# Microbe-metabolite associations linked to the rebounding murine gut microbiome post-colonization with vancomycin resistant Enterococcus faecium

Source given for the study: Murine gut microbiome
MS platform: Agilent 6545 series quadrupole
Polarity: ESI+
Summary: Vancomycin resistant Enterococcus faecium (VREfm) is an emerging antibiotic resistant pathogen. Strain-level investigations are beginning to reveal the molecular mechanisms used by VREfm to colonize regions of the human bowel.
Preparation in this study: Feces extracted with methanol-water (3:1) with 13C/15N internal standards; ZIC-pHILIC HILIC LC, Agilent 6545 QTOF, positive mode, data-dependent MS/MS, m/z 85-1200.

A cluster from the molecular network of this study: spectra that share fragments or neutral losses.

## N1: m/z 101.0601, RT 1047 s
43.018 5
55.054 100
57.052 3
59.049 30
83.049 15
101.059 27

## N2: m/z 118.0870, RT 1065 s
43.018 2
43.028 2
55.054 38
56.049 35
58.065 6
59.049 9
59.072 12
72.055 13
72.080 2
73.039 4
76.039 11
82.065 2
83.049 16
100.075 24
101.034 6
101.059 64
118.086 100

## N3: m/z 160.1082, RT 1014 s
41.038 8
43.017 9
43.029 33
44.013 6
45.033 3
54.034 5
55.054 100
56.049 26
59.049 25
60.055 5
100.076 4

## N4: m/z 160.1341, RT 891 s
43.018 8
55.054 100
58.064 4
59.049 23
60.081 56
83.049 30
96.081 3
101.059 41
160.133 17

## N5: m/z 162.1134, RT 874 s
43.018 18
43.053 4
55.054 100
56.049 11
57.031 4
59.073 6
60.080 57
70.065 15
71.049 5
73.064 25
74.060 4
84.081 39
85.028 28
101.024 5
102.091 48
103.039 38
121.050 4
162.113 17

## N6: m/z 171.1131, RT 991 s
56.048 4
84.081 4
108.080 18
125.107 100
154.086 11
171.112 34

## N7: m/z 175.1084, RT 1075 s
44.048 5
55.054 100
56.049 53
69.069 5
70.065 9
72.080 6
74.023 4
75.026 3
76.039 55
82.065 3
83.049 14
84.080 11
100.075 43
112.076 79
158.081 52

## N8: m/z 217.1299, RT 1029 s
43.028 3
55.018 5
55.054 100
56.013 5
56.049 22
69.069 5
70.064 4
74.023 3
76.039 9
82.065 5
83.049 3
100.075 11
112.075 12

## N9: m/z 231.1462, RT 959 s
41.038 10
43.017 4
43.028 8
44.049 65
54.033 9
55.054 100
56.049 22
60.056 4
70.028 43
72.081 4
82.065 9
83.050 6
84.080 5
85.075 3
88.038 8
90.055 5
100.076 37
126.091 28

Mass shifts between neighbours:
N4 = N1 +C3H9N (59.074)
N5 = N4 +O -CH2 (1.979)
N3 = N1 +CH5N3 (59.048)
N6 = N1 +C3H6N2 (70.053)
N8 = N3 +C2H3NO (57.022)
N8 = N7 +CH2N2 (42.022)
N9 = N8 +CH2 (14.016)
N7 = N2 +C2H3NO (57.021)

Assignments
N4: Fragments: 101.059 C5H9O2+, 83.049 C5H7O+, 60.081 C3H10N+, 59.049 C3H7O+, 55.054 C4H7+, 43.018 C2H3O+. C8H18NO2, seen as [M]+. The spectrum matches 5-Aminovaleric acid betaine, C[N+](C)(C)CCCCC(=O)O (MSI level 2).
N1: Main product ions: 83.049 C5H7O+, 59.049 C3H7O+, 55.054 C4H7+. Composition C5H9O2+; not identified further. Estimated probability 1.00.
N5: Composition C7H16NO3+; not identified further.
N3: Ion C6H14N3O2+, likely [M+H]+ of C6H13N3O2; structure open.
N6: Composition C8H15N2O2+; not identified further. Class: Carboxylic acids and derivatives.
N8: Ion C8H17N4O3+, likely [M+H]+ of C8H16N4O3; structure open. Class: Carboxylic acids and derivatives.
N7: Fragments: 112.076 C6H10NO+, 76.039 C2H6NO2+, 55.054 C4H7+. Ion C7H15N2O3+, likely [M+H]+ of C7H14N2O3; structure open. Class: Carboxylic acids and derivatives. Estimated probability 1.00.
N9: Ion C9H19N4O3+, likely [M+H]+ of C9H18N4O3; structure open. Class: Carboxylic acids and derivatives.
N2: [M+H]+ of C5H11NO2. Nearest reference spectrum 5-aminopentanoate, C(CN)CCC(=O)O; the fit is partial, so an isomer is as likely. Ambiguous: 3-Amino-2,2-dimethylpropanoic acid (CC(C)(CN)C(=O)O) fits too.
